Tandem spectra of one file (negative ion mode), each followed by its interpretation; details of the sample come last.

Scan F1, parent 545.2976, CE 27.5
very strong (over 50%): 59.014 [C2H3O2-] 309.207 [C18H29O4-]
strong (20 to 50%): 253.093 [C9H17O8-] 291.197 [C18H27O3-]
medium (5 to 20%): 71.014 [C3H3O2-] 73.030 [C3H5O2-] 85.030 [C4H5O2-] 89.025 [C3H5O3-] 96.960 101.025 [C4H5O3-] 113.025 [C5H5O3-] 161.046 [C6H9O5-] 195.139 [C12H19O2-] 221.155 [C14H21O2-] 310.210 485.314 503.327
weak (up to 5%): 57.035 [C3H5O-]
Identity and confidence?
Composition C27H45O11-; not identified further. (p = 0.96).

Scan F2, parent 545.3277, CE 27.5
very strong (over 50%): 545.328 [C35H45O5- (precursor)]
medium (5 to 20%): 107.050 [C7H7O-] 135.046 [C8H7O2-] 175.076 [C11H11O2-] 201.129 [C14H17O-] 225.093 [C15H13O2-] 226.100 [C15H14O2-•] 269.082 [C16H13O4-] 483.329 [C34H43O2-] 501.336 513.227
weak (up to 5%): 96.960 118.043 [C8H6O-•] 279.140 [C19H19O2-] 349.109 [C21H17O5-] 394.104 469.239 527.319 [C35H43O4-]
What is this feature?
Composition C35H45O5-; not identified further. (p = 0.99).

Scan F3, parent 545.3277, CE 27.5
very strong (over 50%): 545.328 [C35H45O5- (precursor)]
medium (5 to 20%): 107.050 [C7H7O-] 135.046 [C8H7O2-] 175.076 [C11H11O2-] 201.129 [C14H17O-] 225.093 [C15H13O2-] 226.100 [C15H14O2-•] 269.082 [C16H13O4-] 483.329 [C34H43O2-] 501.336 513.227
weak (up to 5%): 96.960 118.043 [C8H6O-•] 279.140 [C19H19O2-] 349.109 [C21H17O5-] 394.104 469.239 527.319 [C35H43O4-]
Best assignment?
Composition C35H45O5-; not identified further. (p = 0.99).

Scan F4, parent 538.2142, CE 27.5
very strong (over 50%): 61.988
strong (20 to 50%): 59.014 [C2H3O2-]
medium (5 to 20%): 431.229 [C21H35O9-]
weak (up to 5%): 71.014 89.025 101.025 389.218
Best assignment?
Precursor ion composition C22H36NO14-; no structure assigned.

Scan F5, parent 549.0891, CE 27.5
very strong (over 50%): 271.025 300.028 [C15H8O7-•] 505.099 [C23H21O13-]
strong (20 to 50%): 255.030 301.035 [C15H9O7-]
medium (5 to 20%): 59.014 [C2H3O2-] 151.004 178.999 243.030 [C13H7O5-] 353.066 [C19H13O7-] 506.102
weak (up to 5%): 71.014 149.046 163.004 195.051 227.035 [C13H7O4-] 272.030 463.088 [C21H19O12-]
What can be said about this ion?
Likely formula C24H22O15 ([M-H]-, ion C24H21O15-). (p = 0.99).
Possible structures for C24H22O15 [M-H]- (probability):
  Quercetin 3-O-malonylglucoside, O=C(O)CC(=O)OCC1OC(Oc2c(-c3ccc(O)c(O)c3)oc3cc(O)cc(O)c3c2=O)C(O)C(O)C1O: 0.30
  O=C(O)CC(=O)OC1C(Oc2c(-c3ccc(O)c(O)c3)oc3cc(O)cc(O)c3c2=O)OC(CO)C(O)C1O: 0.08
  O=C(O)CC(=O)OC1C(O)C(CO)OC(Oc2c(-c3ccc(O)c(O)c3)oc3cc(O)cc(O)c3c2=O)C1O: 0.06
  not listed: 0.56

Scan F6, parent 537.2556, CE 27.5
very strong (over 50%): 59.014 [C2H3O2-] 89.025 [C3H5O3-] 537.256 [C24H41O13- (precursor)]
strong (20 to 50%): 71.014 [C3H3O2-] 99.009 [C4H3O3-] 101.025 [C4H5O3-] 149.046 [C5H9O5-]
medium (5 to 20%): 73.030 [C3H5O2-] 85.030 [C4H5O2-] 113.025 [C5H5O3-] 119.035 [C4H7O4-] 131.035 [C5H7O4-] 191.056 [C7H11O6-] 405.214 [C19H33O9-]
weak (up to 5%): 125.025 [C6H5O3-] 161.046 [C6H9O5-] 179.056 [C6H11O6-] 251.079 [C9H15O8-]
What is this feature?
Likely formula C24H42O13 ([M-H]-, ion C24H41O13-). (p = 0.92).

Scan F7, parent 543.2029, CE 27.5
very strong (over 50%): 543.203 [C32H31O8- (precursor)]
strong (20 to 50%): 163.004 231.103 [C14H15O3-]
medium (5 to 20%): 123.009 135.009 178.027 [C9H6O4-•] 189.019 225.092 [C15H13O2-] 227.144 [C16H19O-] 259.097 [C15H15O4-] 295.172 315.161 [C19H23O4-]
weak (up to 5%): 61.988 108.022 [C6H4O2-•] 119.050 [C8H7O-] 198.069 [C13H10O2-•] 321.186 [C22H25O2-] 407.186 [C25H27O5-]
Best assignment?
Formula only (level 4): ion C32H31O8-; adduct uncertain.

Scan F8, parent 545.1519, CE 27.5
very strong (over 50%): 323.077 [C15H15O8-]
strong (20 to 50%): 96.960
medium (5 to 20%): 59.014 [C2H3O2-] 71.014 [C3H3O2-] 85.030 [C4H5O2-] 93.035 [C6H5O-] 133.066 [C9H9O-] 145.066 [C10H9O-] 147.045 [C9H7O2-] 173.061 [C11H9O2-] 175.040 [C10H7O3-] 187.077 [C12H11O2-] 189.056 [C11H9O3-] 201.056 [C12H9O3-] 205.051 [C11H9O4-] 219.066 [C12H11O4-] 221.046 [C11H9O5-] 263.056 [C13H11O6-]
What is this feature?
Composition C23H29O15-; not identified further. (p = 0.99).

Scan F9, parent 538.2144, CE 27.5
very strong (over 50%): 61.988
strong (20 to 50%): 59.014 [C2H3O2-]
medium (5 to 20%): 431.229 [C21H35O9-]
weak (up to 5%): 71.014 389.218
Annotation?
Level 4: C22H36NO14-.

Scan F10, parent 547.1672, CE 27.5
very strong (over 50%): 152.012 [C7H4O4-•] 547.167 [C23H31O15- (precursor)]
strong (20 to 50%): 108.022 [C6H4O2-•] 429.104 [C18H21O12-]
medium (5 to 20%): 59.014 [C2H3O2-] 109.030 [C6H5O2-] 117.056 [C5H9O3-] 447.116 [C18H23O13-] 489.126 [C20H25O14-] 529.155
weak (up to 5%): 71.014 [C3H3O2-] 85.030 89.024 96.960 101.025 113.024 [C5H5O3-] 153.019 [C7H5O4-] 163.041 [C9H7O3-]
Identity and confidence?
Composition C23H31O15-; not identified further. (p = 0.98).

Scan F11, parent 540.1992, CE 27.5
very strong (over 50%): 152.072 [C8H10NO2-] 192.067 [C10H10NO3-] 357.146 [C19H21N2O5-]
strong (20 to 50%): 122.061 [C7H8NO-] 160.041 [C9H6NO2-] 325.120 [C18H17N2O4-] 508.173 [C26H26N3O8-]
medium (5 to 20%): 107.038 116.051 [C8H6N-] 132.046 [C8H6NO-] 138.056 [C7H8NO2-] 164.072 [C9H10NO2-] 190.051 [C10H8NO3-] 355.130 [C19H19N2O5-] 464.183 [C25H26N3O6-] 540.200 [C27H30N3O9- (precursor)]
weak (up to 5%): 123.033 358.149
Annotation?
Likely formula C27H31N3O9 ([M-H]-, ion C27H30N3O9-). (p = 0.93).

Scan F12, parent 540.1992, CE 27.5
very strong (over 50%): 152.072 [C8H10NO2-] 192.067 [C10H10NO3-] 357.146 [C19H21N2O5-]
strong (20 to 50%): 122.061 [C7H8NO-] 160.040 [C9H6NO2-] 325.119 [C18H17N2O4-]
medium (5 to 20%): 107.038 116.051 [C8H6N-] 123.033 132.046 [C8H6NO-] 138.056 [C7H8NO2-] 164.071 [C9H10NO2-] 190.051 [C10H8NO3-] 355.130 [C19H19N2O5-] 464.183 [C25H26N3O6-] 508.173 [C26H26N3O8-] 540.199 [C27H30N3O9- (precursor)]
weak (up to 5%): 522.186
Annotation?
Likely formula C27H31N3O9 ([M-H]-, ion C27H30N3O9-). (p = 0.93).

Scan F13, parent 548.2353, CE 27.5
very strong (over 50%): 164.072 [C9H10NO2-] 383.156 [C15H27O11-]
strong (20 to 50%): 147.045 [C9H7O2-]
medium (5 to 20%): 59.014 [C2H3O2-] 71.014 [C3H3O2-] 72.009 [C2H2NO2-] 89.025 [C3H5O3-] 101.025 [C4H5O3-] 113.025 [C5H5O3-] 161.046 [C6H9O5-] 251.114 [C10H19O7-]
weak (up to 5%): 73.030 85.029 [C4H5O2-] 93.035 99.009 137.025 [C7H5O3-] 165.075 387.093
What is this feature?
Precursor ion composition C24H38NO13-; no structure assigned.

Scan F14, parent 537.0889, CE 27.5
very strong (over 50%): 88.988 [C2HO4-] 327.051 [C17H11O7-] 447.093 [C21H19O11-]
strong (20 to 50%): 357.062 [C18H13O8-]
medium (5 to 20%): 59.014 [C2H3O2-] 60.993 [CHO3-] 71.014 [C3H3O2-] 89.025 [C3H5O3-] 133.030 [C8H5O2-] 181.124 284.033 285.040 [C15H9O6-] 297.040 [C16H9O6-] 298.048 299.056 [C16H11O6-] 328.055 405.176 448.096
Annotation?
Composition C23H21O15-; not identified further. (p = 0.99).

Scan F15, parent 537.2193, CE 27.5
very strong (over 50%): 59.014 [C2H3O2-] 225.113 [C12H17O4-] 405.177 [C18H29O10-]
strong (20 to 50%): 71.014 [C3H3O2-] 89.025 [C3H5O3-] 181.124 [C11H17O2-] 537.219 [C23H37O14- (precursor)]
medium (5 to 20%): 73.030 [C3H5O2-] 85.030 [C4H5O2-] 101.024 [C4H5O3-] 113.025 [C5H5O3-] 119.035 [C4H7O4-] 389.255 406.180
weak (up to 5%): 61.988 163.113 [C11H15O-] 226.117 405.250
Identity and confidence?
Composition C23H37O14-; not identified further. (p = 1.00).

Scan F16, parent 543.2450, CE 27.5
very strong (over 50%): 59.014 [C2H3O2-] 71.014 [C3H3O2-] 89.025 [C3H5O3-] 149.046 [C5H9O5-] 543.245 [C26H39O12- (precursor)]
strong (20 to 50%): 101.025 [C4H5O3-] 113.025 [C5H5O3-] 119.035 [C4H7O4-] 148.053 [C9H8O2-•] 163.077 [C10H11O2-] 411.202 [C21H31O8-]
medium (5 to 20%): 73.030 [C3H5O2-] 85.030 [C4H5O2-] 131.035 [C5H7O4-] 137.024 [C7H5O3-] 161.046 [C6H9O5-] 187.149 [C14H19-] 231.139 [C15H19O2-]
Annotation?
Composition C26H39O12-; not identified further. (p = 0.99).

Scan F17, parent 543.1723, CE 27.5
very strong (over 50%): 148.053 [C9H8O2-•] 149.046 [C5H9O5-] 163.077 [C10H11O2-]
strong (20 to 50%): 89.025 [C3H5O3-]
medium (5 to 20%): 59.014 [C2H3O2-] 71.014 [C3H3O2-] 73.029 [C3H5O2-] 131.035 [C5H7O4-]
weak (up to 5%): 87.009 103.040
What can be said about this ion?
Tentative composition C24H31O14-. (p = 0.84).

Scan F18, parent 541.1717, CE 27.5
very strong (over 50%): 175.077 [C11H11O2-] 379.119 [C22H19O6-]
strong (20 to 50%): 59.014 [C2H3O2-] 161.025 [C9H5O3-] 162.032 [C9H6O3-•] 541.174 [C28H29O11- (precursor)]
medium (5 to 20%): 57.034 [C3H5O-] 71.014 [C3H3O2-] 99.045 [C5H7O2-] 101.024 [C4H5O3-] 107.050 [C7H7O-] 123.009 157.066 [C11H9O-] 177.056 [C10H9O3-] 201.056 [C12H9O3-] 363.088 [C21H15O6-] 364.096 [C21H16O6-•] 380.123
Which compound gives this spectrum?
Likely formula C28H30O11 ([M-H]-, ion C28H29O11-). (p = 0.75).

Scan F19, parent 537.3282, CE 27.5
very strong (over 50%): 537.329 [C26H49O11- (precursor)]
strong (20 to 50%): 59.014 [C2H3O2-] 71.014 [C3H3O2-] 101.025 [C4H5O3-] 225.113 [C12H17O4-] 405.176
medium (5 to 20%): 57.035 [C3H5O-] 73.030 [C3H5O2-] 85.030 [C4H5O2-] 89.024 [C3H5O3-] 113.025 [C5H5O3-] 119.035 [C4H7O4-] 161.046 [C6H9O5-] 181.124 [C11H17O2-] 215.165 [C12H23O3-] 245.176 [C13H25O4-] 375.275 [C20H39O6-] 407.229 [C19H35O9-]
Which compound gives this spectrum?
Composition C26H49O11-; not identified further. (p = 1.00).

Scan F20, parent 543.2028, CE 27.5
very strong (over 50%): 339.160 [C21H23O4-]
strong (20 to 50%): 225.092 [C15H13O2-] 295.170 [C20H23O2-]
medium (5 to 20%): 237.092 [C16H13O2-] 340.163 543.203 [C32H31O8- (precursor)]
weak (up to 5%): 59.014 226.096 251.108 296.174 321.186
What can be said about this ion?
Tentative composition C32H31O8-. (p = 0.70).

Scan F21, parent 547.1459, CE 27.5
very strong (over 50%): 59.014 [C2H3O2-] 193.051 [C10H9O4-] 325.072 [C18H13O6-] 343.082 [C18H15O7-]
strong (20 to 50%): 71.014 [C3H3O2-] 88.988 [C2HO4-] 89.025 [C3H5O3-] 101.024 [C4H5O3-] 139.040 [C7H7O3-] 178.027 [C9H6O4-•] 310.048 [C17H10O6-•]
medium (5 to 20%): 73.030 [C3H5O2-] 85.030 [C4H5O2-] 113.025 [C5H5O3-] 177.019 [C9H5O4-] 239.036 295.025 295.061 [C17H11O5-]
Which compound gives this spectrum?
Tentative composition C26H27O13-. (p = 0.83).

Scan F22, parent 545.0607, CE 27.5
very strong (over 50%): 96.960 [HO4S-]
weak (up to 5%): 59.014 [C2H3O2-] 79.957
Best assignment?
C21H21O15S- fits the precursor and fragments; [M-H]- of C21H22O15S. Structure not assigned.

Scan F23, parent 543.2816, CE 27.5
very strong (over 50%): 543.281 [C27H43O11- (precursor)]
strong (20 to 50%): 85.030 [C4H5O2-] 113.025 [C5H5O3-] 293.213 [C18H29O3-]
medium (5 to 20%): 59.014 [C2H3O2-] 71.014 [C3H3O2-] 72.993 [C2HO3-] 75.009 [C2H3O3-] 87.009 [C3H3O3-] 95.014 [C5H3O2-] 99.009 [C4H3O3-] 116.929 135.045 [C8H7O2-] 235.170 [C15H23O2-] 249.062 [C9H13O8-] 267.072 [C9H15O9-] 275.202 [C18H27O2-]
weak (up to 5%): 89.024 [C3H5O3-]
What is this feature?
Composition C27H43O11-; not identified further. (p = 1.00).

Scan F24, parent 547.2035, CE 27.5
very strong (over 50%): 59.014 [C2H3O2-] 135.030 [C4H7O5-] 547.203 [C24H35O14- (precursor)]
strong (20 to 50%): 71.014 [C3H3O2-] 75.009 [C2H3O3-] 89.025 [C3H5O3-] 96.960 205.123 [C13H17O2-] 249.113 [C14H17O4-] 429.177 [C20H29O10-]
medium (5 to 20%): 85.030 [C4H5O2-] 88.988 [C2HO4-] 101.025 [C4H5O3-] 113.025 [C5H5O3-] 119.035 [C4H7O4-] 161.133 [C12H17-] 179.056 [C6H11O6-] 367.140 [C18H23O8-]
What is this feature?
Likely formula C24H36O14 ([M-H]-, ion C24H35O14-). (p = 0.98).

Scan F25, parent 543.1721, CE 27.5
very strong (over 50%): 148.053 [C9H8O2-•] 163.077 [C10H11O2-]
strong (20 to 50%): 59.014 [C2H3O2-] 499.183 [C23H31O12-]
medium (5 to 20%): 71.014 [C3H3O2-] 73.030 [C3H5O2-] 82.954 85.030 [C4H5O2-] 89.024 [C3H5O3-] 99.009 [C4H3O3-] 101.024 [C4H5O3-] 113.025 [C5H5O3-] 149.045 [C5H9O5-] 161.046 [C6H9O5-] 457.171 [C21H29O11-]
weak (up to 5%): 61.988 164.080 423.110 [C23H19O8-]
Annotation?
Composition C24H31O14-; not identified further. (p = 1.00).

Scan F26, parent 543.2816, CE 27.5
very strong (over 50%): 543.281 [C27H43O11- (precursor)]
strong (20 to 50%): 85.030 [C4H5O2-] 113.025 [C5H5O3-] 293.213 [C18H29O3-]
medium (5 to 20%): 59.014 [C2H3O2-] 71.014 [C3H3O2-] 72.993 [C2HO3-] 75.009 [C2H3O3-] 87.009 [C3H3O3-] 99.009 [C4H3O3-] 116.929 249.062 [C9H13O8-] 267.072 [C9H15O9-]
weak (up to 5%): 89.025 [C3H5O3-] 95.014 [C5H3O2-] 175.025 [C6H7O6-] 195.139 [C12H19O2-] 223.135 [C13H19O3-]
Annotation?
Composition C27H43O11-; not identified further. (p = 1.00).

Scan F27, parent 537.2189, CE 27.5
very strong (over 50%): 225.113 [C12H17O4-] 405.177 [C18H29O10-]
strong (20 to 50%): 59.014 [C2H3O2-] 71.014 [C3H3O2-] 89.025 [C3H5O3-] 181.124 [C11H17O2-] 537.218 [C23H37O14- (precursor)]
medium (5 to 20%): 73.030 [C3H5O2-] 85.029 [C4H5O2-] 101.024 [C4H5O3-] 113.025 [C5H5O3-] 119.035 [C4H7O4-]
weak (up to 5%): 83.014 149.046 163.113 [C11H15O-] 226.117 375.274 406.179
Which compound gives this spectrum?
Composition C23H37O14-; not identified further. (p = 1.00).

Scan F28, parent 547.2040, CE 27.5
very strong (over 50%): 59.014 [C2H3O2-] 88.988 [C2HO4-] 135.030 [C4H7O5-] 547.202 [C24H35O14- (precursor)]
strong (20 to 50%): 71.014 [C3H3O2-] 75.009 [C2H3O3-] 89.025 [C3H5O3-] 205.124 [C13H17O2-] 249.114 [C14H17O4-]
medium (5 to 20%): 60.993 [CHO3-] 85.029 [C4H5O2-] 101.024 [C4H5O3-] 113.025 [C5H5O3-] 119.035 [C4H7O4-] 149.046 [C5H9O5-] 179.056 [C6H11O6-] 367.139 [C18H23O8-] 429.175
Annotation?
Composition C24H35O14-; not identified further. (p = 0.99).

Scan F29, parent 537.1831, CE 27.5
very strong (over 50%): 123.045 [C7H7O2-] 153.056 [C8H9O3-]
strong (20 to 50%): 315.109 [C14H19O8-]
medium (5 to 20%): 59.014 [C2H3O2-] 61.989 96.960 339.071
weak (up to 5%): 71.014 [C3H3O2-] 89.025 [C3H5O3-] 99.009 101.024 113.025 149.046 161.045 189.055 297.115 316.112 501.122
Identity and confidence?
Likely formula C20H30O13 ([M+CH3COO]-, ion C22H33O15-). (p = 0.93).
Possible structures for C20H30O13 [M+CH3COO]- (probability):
  OCCc1ccc(OC2OC(CO)C(O)C(O)C2O)c(OC2OC(CO)C(O)C(O)C2O)c1 (in silico): 0.12
  not listed: 0.88

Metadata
Study organism: Amorpha fruticosa
Acquired on: Q Exactive
Study: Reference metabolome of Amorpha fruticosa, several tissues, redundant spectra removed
